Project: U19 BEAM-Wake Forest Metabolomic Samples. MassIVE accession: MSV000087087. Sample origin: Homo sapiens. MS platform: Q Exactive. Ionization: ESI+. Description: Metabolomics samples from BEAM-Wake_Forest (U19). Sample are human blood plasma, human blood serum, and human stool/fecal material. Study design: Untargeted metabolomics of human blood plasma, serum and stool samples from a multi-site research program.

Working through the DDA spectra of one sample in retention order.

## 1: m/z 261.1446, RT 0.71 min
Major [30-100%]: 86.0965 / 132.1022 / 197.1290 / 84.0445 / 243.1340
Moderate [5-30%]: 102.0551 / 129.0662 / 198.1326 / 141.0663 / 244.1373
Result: Likely formula C11H20N2O5 ([M+H]+, ion C11H21N2O5+). Confidence 0.97.
Ranked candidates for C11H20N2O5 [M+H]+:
- 0.43 glutamylisoleucine, CCC(C)C(NC(=O)C(N)CCC(=O)O)C(=O)O
- 0.03 Glu-Leu, CC(C)CC(NC(=O)C(N)CCC(=O)O)C(=O)O
- 0.03 gamma-Glu-Ile, CCC(C)C(NC(=O)CCC(N)C(=O)O)C(=O)O
- 0.51 not listed

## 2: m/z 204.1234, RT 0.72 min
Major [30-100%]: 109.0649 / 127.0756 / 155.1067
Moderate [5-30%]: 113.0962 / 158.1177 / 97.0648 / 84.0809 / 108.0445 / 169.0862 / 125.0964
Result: Fragment formulas: 127.0756 C7H11O2+, 109.0649 C7H9O+. Composition C9H18NO4+; not identified further. Confidence 0.99.

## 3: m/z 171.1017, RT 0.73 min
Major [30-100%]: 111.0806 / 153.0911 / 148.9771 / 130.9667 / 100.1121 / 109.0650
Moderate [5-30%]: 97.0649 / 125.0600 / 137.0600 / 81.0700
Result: Likely formula C9H14O3 ([M+H]+, ion C9H15O3+). Confidence 0.96.
Ranked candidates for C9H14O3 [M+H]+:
- 0.12 4-hydroxybut-2-enyl 2-methylbut-2-enoate, CC=C(C)C(=O)OCC=CCO
- 0.05 4-hydroxybut-2-enyl 3-methylbut-2-enoate, CC(C)=CC(=O)OCC=CCO
- 0.83 not listed

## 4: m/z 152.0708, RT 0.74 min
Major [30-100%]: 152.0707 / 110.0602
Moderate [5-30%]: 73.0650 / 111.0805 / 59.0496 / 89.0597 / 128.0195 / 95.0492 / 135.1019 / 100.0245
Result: Likely formula C8H9NO2 ([M+H]+, ion C8H10NO2+). Confidence 0.93.
Ranked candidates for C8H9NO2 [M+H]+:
- 0.47 Acetaminophen, CC(=O)Nc1ccc(O)cc1
- 0.53 not listed

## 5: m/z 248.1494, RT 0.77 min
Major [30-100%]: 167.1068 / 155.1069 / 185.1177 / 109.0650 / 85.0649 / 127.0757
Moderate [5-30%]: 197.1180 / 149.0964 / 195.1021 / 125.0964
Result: Peaks explained: 185.1177 C10H17O3+, 167.1068 C10H15O2+, 155.1069 C9H15O2+, 127.0757 C7H11O2+, 109.0650 C7H9O+, 85.0649 C5H9O+. Tentative composition C11H22NO5+. Confidence 0.81.

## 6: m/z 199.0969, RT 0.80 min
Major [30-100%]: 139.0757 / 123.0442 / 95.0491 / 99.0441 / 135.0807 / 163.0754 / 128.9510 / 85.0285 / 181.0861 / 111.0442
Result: Fragment formulas: 139.0757 C8H11O2+, 123.0442 C7H7O2+. Precursor ion composition C10H15O4+; no structure assigned.

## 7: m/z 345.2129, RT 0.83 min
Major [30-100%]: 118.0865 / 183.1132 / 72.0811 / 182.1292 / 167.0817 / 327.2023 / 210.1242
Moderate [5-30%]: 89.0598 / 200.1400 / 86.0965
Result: Fragment formulas: 183.1132 C9H15N2O2+, 182.1292 C9H16N3O+, 118.0865 C5H12NO2+, 72.0811 C4H10N+. Likely formula C15H28N4O5 ([M+H]+, ion C15H29N4O5+). Confidence 0.94.
Ranked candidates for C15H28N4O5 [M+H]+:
- 0.23 Gln-Val-Val, CC(C)C(NC(=O)C(NC(=O)C(N)CCC(N)=O)C(C)C)C(=O)O
- 0.77 not listed

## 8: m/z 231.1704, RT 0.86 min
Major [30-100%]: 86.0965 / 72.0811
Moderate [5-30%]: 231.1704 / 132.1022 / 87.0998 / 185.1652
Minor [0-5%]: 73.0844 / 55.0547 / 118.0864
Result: Neutral formula C11H22N2O3 ([M+H]+); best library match ValylIsoleucine, SMILES CCC(C)C(NC(=O)C(N)C(C)C)C(=O)O. Ambiguous: Leucylvaline (CC(C)CC(N)C(=O)NC(C(=O)O)C(C)C) fits too.

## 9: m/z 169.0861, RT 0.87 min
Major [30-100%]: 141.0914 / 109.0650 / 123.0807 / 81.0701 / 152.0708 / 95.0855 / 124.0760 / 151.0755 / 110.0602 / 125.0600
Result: Main product ions: 141.0914 C8H13O2+, 123.0807 C8H11O+, 109.0650 C7H9O+. Composition C9H13O3+; not identified further. Confidence 1.00.

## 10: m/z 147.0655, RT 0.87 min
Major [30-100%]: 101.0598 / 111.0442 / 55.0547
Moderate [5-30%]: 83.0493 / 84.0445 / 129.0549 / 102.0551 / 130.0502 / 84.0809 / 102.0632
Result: adipic acid, C6H10O4, [M+H]+, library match (level 2). SMILES O=C(O)CCCCC(=O)O

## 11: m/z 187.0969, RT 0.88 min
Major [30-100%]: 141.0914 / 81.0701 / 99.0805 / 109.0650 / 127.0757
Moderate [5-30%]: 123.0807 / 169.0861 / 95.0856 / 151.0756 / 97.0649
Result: Composition C9H15O4+; not identified further. Confidence 1.00.

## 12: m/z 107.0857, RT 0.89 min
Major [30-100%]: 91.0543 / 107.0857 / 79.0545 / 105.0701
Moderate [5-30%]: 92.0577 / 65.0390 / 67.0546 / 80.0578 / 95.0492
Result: Main product ions: 91.0543 C7H7+, 79.0545 C6H7+, 67.0546 C5H7+, 65.0390 C5H5+. Composition C8H11+; not identified further. Confidence 1.00.

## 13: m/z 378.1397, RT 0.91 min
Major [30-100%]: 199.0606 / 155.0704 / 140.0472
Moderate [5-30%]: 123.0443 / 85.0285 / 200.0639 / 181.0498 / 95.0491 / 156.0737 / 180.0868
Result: Assigned ions: 199.0606 C9H11O5+, 155.0704 C8H11O3+. [M+NH4]+ of C15H20O10: Glucosyringic acid, COc1cc(C(=O)O)cc(OC)c1OC1OC(CO)C(O)C(O)C1O, or an isomer much like it. Confidence 0.94.
Ranked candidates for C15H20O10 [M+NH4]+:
- 0.40 Glucosyringic acid, COc1cc(C(=O)O)cc(OC)c1OC1OC(CO)C(O)C(O)C1O
- 0.12 Benzoic acid + 1O, 2MeO, O-Hex, COc1cc(C(=O)OC2OC(CO)C(O)C(O)C2O)cc(OC)c1O
- 0.48 not listed

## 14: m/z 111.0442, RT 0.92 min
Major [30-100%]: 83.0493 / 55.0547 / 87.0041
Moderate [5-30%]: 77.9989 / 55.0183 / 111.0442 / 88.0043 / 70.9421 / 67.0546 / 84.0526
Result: Fragment formulas: 83.0493 C5H7O+, 67.0546 C5H7+, 55.0547 C4H7+, 55.0183 C3H3O+. Composition C6H7O2+; not identified further. Possibly formed in the source. Confidence 0.96.

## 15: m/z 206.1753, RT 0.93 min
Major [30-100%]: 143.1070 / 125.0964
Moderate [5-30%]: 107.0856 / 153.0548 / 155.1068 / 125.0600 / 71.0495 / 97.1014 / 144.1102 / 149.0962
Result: Peaks explained: 143.1070 C8H15O2+, 125.0964 C8H13O+. Likely formula C10H20O3 ([M+NH4]+, ion C10H24NO3+). Confidence 0.94.

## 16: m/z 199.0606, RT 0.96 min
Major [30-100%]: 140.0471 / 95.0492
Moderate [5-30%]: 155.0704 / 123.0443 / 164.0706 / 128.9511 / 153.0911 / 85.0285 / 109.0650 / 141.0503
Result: Formula C9H10O5, ion [M+H]+. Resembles Syringic acid (c1c(C(=O)O)cc(OC)c(O)c1OC) but not peak for peak; possibly an isomer. Co-elutes with 13, which gives this ion as a fragment: possibly formed in the source.

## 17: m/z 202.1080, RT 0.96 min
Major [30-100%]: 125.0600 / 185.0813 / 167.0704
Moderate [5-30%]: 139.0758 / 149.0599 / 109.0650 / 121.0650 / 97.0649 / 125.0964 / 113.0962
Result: Likely formula C9H12O4 ([M+NH4]+, ion C9H16NO4+). Confidence 0.96.

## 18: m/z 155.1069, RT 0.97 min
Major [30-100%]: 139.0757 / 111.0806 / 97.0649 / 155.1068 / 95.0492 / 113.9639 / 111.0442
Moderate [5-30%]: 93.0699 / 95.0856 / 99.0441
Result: Fragment formulas: 139.0757 C8H11O2+, 111.0806 C7H11O+, 97.0649 C6H9O+, 95.0492 C6H7O+. Composition C9H15O2+; not identified further. Confidence 1.00.

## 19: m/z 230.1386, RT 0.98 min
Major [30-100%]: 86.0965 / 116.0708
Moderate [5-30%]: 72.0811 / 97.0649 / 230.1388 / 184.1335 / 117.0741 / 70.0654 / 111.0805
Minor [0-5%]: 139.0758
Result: Composition C11H20NO4+; not identified further. Confidence 1.00.

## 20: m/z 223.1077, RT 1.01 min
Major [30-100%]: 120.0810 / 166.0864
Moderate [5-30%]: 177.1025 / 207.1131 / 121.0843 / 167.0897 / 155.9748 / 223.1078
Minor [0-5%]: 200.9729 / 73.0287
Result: Tentative: Glycyl-L-phenylalanine (C11H14N2O3, [M+H]+), NCC(=O)NC(Cc1ccccc1)C(=O)O, or a close isomer.

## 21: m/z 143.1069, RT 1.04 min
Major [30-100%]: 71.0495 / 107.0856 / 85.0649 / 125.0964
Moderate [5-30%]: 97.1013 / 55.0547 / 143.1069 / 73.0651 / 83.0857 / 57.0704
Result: Fragment formulas: 125.0964 C8H13O+, 107.0856 C8H11+, 97.1013 C7H13+, 85.0649 C5H9O+, 71.0495 C4H7O+, 55.0547 C4H7+. Composition C8H15O2+; not identified further. Confidence 1.00.

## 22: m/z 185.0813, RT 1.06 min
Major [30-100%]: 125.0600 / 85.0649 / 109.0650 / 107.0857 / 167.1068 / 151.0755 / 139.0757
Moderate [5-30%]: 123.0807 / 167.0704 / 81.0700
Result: Composition C9H13O4+; not identified further. Confidence 1.00.

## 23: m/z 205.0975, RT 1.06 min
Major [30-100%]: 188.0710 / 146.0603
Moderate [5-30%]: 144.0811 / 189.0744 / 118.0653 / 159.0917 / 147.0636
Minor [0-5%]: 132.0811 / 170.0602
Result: [M+H]+, C11H12N2O2, NC(Cc1c[nH]c2ccccc12)C(=O)O, Tryptophan [level 2] Could also be O=C(O)CNCc1c[nH]c2ccccc12.

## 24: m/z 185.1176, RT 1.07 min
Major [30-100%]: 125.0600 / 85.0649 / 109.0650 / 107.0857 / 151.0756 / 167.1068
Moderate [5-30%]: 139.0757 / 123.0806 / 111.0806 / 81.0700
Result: Fragment formulas: 167.1068 C10H15O2+, 151.0756 C9H11O2+, 125.0600 C7H9O2+, 109.0650 C7H9O+, 107.0857 C8H11+, 85.0649 C5H9O+. Composition C10H17O3+; not identified further. Confidence 0.94.

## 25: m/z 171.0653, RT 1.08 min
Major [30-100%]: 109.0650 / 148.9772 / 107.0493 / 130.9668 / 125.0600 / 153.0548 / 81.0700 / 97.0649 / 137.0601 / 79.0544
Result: Assigned ions: 125.0600 C7H9O2+, 109.0650 C7H9O+, 107.0493 C7H7O+. Likely formula C8H10O4 ([M+H]+, ion C8H11O4+). Confidence 0.91.
Ranked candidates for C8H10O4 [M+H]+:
- 0.10 3,4-dihydroxyphenylglycol, OCC(O)c1ccc(O)c(O)c1
- 0.05 1,6-Dihydroxy-4-methylcyclohexa-2,4-diene-1-carboxylic acid, CC1=CC(O)C(O)(C(=O)O)C=C1
- 0.03 1,6-dihydroxy-5-methylcyclohexa-2,4-dienecarboxylic acid, CC1=CC=CC(O)(C(=O)O)C1O
- 0.82 not listed

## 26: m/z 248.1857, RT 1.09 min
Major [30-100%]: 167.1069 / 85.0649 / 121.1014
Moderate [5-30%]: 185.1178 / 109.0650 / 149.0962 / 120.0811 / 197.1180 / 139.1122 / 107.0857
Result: Main product ions: 167.1069 C10H15O2+, 85.0649 C5H9O+. Composition C12H26NO4+; not identified further. Confidence 0.99.

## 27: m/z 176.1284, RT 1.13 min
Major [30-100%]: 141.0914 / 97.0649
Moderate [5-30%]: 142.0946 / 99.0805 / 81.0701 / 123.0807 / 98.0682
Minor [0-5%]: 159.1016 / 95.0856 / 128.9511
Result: Fragment formulas: 141.0914 C8H13O2+, 99.0805 C6H11O+, 97.0649 C6H9O+. Likely formula C8H14O3 ([M+NH4]+, ion C8H18NO3+). Confidence 0.97.
Ranked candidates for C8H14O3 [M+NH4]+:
- 0.05 5-ethyl-5-[(1R)-1-hydroxyethyl]oxolan-2-one, CCC1(C(C)O)CCC(=O)O1
- 0.05 4-ethyl-5-oxohexanoic acid, CCC(CCC(=O)O)C(C)=O
- 0.04 6-(1-hydroxyethyl)-5-methyloxan-2-one, CC(O)C1OC(=O)CCC1C
- 0.86 not listed

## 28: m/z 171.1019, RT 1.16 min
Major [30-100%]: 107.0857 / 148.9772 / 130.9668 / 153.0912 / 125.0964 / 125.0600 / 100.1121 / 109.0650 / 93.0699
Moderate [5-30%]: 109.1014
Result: Fragment formulas: 153.0912 C9H13O2+, 107.0857 C8H11+. Likely formula C9H14O3 ([M+H]+, ion C9H15O3+). Confidence 0.94.
Ranked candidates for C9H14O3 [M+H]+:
- 0.10 4-hydroxybut-2-enyl 2-methylbut-2-enoate, CC=C(C)C(=O)OCC=CCO
- 0.03 3-Hexenyl pyruvate, CCC=CCCOC(=O)C(C)=O
- 0.87 not listed

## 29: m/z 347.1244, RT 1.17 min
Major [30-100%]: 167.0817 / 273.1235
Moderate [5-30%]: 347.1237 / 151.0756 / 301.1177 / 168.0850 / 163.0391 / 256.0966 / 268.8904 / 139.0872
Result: Main product ions: 273.1235 C15H17N2O3+, 167.0817 C8H11N2O2+. Likely formula C17H18N2O6 ([M+H]+, ion C17H19N2O6+). Confidence 0.94.

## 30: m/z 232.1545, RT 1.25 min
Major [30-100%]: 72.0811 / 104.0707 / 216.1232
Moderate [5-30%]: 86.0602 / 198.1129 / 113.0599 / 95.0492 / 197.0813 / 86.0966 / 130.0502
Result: Composition C11H22NO4+; not identified further. Confidence 0.99.
